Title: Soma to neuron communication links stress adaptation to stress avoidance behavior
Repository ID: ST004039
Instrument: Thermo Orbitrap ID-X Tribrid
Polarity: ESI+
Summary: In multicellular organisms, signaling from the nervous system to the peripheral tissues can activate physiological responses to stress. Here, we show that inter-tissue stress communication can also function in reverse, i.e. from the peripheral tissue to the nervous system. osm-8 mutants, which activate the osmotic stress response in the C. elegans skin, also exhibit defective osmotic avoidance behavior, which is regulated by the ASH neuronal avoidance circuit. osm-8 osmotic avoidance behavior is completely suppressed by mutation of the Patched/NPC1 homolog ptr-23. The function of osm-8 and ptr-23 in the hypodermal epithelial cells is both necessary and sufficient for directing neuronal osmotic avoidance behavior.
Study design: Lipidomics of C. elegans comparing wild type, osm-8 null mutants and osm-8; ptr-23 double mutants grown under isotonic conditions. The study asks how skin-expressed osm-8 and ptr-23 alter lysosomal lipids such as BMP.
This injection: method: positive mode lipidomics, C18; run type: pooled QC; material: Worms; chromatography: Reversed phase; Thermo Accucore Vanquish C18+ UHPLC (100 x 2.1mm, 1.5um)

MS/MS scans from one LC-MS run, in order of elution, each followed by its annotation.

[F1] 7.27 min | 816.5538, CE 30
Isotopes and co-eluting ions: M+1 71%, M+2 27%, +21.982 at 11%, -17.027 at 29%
> 86.097	3
> 125.000	2
> 184.073	100 (C5H15NO4P+)
> 185.077	2
Call: Tentative composition C47H79NO8P+.

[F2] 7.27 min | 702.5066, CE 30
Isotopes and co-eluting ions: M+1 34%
> 86.096	3
> 89.060	4
> 133.086	4
> 184.053	5
> 184.073	100 (C5H15NO4P+)
> 216.173	2
> 490.200	2
> 490.301	3
> 581.389	3
Call: PC 30:2, C38H72NO8P, [M+H]+; phosphatidylcholine by its class-specific fragments. Sum composition; the individual chains are not resolved.

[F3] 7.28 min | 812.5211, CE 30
> 86.097	11 (C5H12N+)
> 125.000	3
> 146.982	21 (C2H5NaO4P+)
> 184.073	100
> 259.182	3
> 607.477	4
> 623.514	4
> 629.453	42
> 630.460	5 (C36H66NNaO4P+)
> 753.452	8
Call: Composition C45H76NNaO8P+; not identified further. Confidence 0.98.

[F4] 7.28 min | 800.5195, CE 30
> 86.096	5 (C5H12N+)
> 146.982	9 (C2H5NaO4P+)
> 184.073	100
> 595.473	2
> 617.455	10
> 741.445	3
Call: Composition C44H76NNaO8P+; not identified further. Likely class: Glycerophospholipids. Confidence 0.98.

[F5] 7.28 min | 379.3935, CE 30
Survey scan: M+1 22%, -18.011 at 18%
> 55.054	13 (C4H7+)
> 57.070	29 (C4H9+)
> 67.054	16 (C5H7+)
> 69.070	25 (C5H9+)
> 71.049	7 (C4H7O+)
> 71.086	27 (C5H11+)
> 81.070	39 (C6H9+)
> 83.085	48 (C6H11+)
> 85.101	19 (C6H13+)
> 95.085	100 (C7H11+)
> 97.101	39 (C7H13+)
> 109.101	81 (C8H13+)
> 111.117	27 (C8H15+)
> 115.888	6
> 123.116	36 (C9H15+)
> 125.133	7 (C9H17+)
> 137.133	10 (C10H17+)
> 361.382	12 (C26H49+)
Call: Composition C26H51O+; not identified further. Confidence 0.95.

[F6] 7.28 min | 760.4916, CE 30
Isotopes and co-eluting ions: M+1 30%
> 84.866	17
> 93.070	22 (C7H9+)
> 95.085	23 (C7H11+)
> 117.147	18
> 119.085	35 (C9H11+)
> 121.101	25 (C9H13+)
> 135.117	28 (C10H15+)
> 184.074	40 (C5H15NO4P+)
> 193.768	18
> 293.212	19
> 322.665	17
> 335.260	75 (C24H33N+•)
> 431.000	17
> 530.552	17
> 619.465	100
Call: Composition C43H71NO8P+; not identified further. Confidence 1.00.

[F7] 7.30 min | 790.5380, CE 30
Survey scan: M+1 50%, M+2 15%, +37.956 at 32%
> 86.096	3
> 184.073	100 (C5H15NO4P+)
Call: Composition C45H77NO8P+; not identified further. Confidence 1.00.

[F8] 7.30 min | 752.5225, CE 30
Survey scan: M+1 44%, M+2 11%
> 86.096	3
> 184.073	100 (C5H15NO4P+)
Call: C42H75NO8P+; most likely C42H74NO8P as [M+H]+. No structure assigned. Confidence 0.99.

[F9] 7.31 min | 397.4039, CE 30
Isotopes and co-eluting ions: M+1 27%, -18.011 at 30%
> 81.070	80 (C6H9+)
> 83.085	100 (C6H11+)
> 95.085	71 (C7H11+)
> 109.101	88 (C8H13+)
> 111.117	72 (C8H15+)
> 123.116	73 (C9H15+)
> 170.204	74
> 193.008	69
> 228.820	62
> 264.130	68
> 370.069	79
Call: Composition C26H53O2+; not identified further. Confidence 0.95.
Possible structures for C26H52O2 [M+H]+ (probability): hexacosanoate, CCCCCCCCCCCCCCCCCCCCCCCCCC(=O)O, p=13%; Ethyl tetracosanoate, CCCCCCCCCCCCCCCCCCCCCCCC(=O)OCC, p=3%; CCC(C)(CC1CCCC(CCC(C)CCCC(C)C)C1)OCCC(C)(C)O, p=3%; not listed, p=81%

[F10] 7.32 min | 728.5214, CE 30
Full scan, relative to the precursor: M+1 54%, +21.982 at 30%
> 86.096	4
> 184.073	100 (C5H15NO4P+)
> 185.078	2
Call: Level 3: PC 32:3 | C40H74NO8P | [M+H]+.

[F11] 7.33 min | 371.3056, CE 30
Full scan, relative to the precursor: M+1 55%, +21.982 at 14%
> 65.906	3
> 65.911	3
> 88.112	3
> 133.076	100 (C8H9N2+)
> 134.079	4
> 183.038	3
> 203.976	3
Call: C24H39N2O+; most likely C24H38N2O as [M+H]+. No structure assigned. Confidence 0.90.

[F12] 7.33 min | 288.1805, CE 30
> 53.899	23
> 56.980	19
> 88.076	45 (C4H10NO+)
> 106.086	100 (C4H12NO2+)
Call: Composition C14H26NO5+; not identified further. Confidence 0.90.
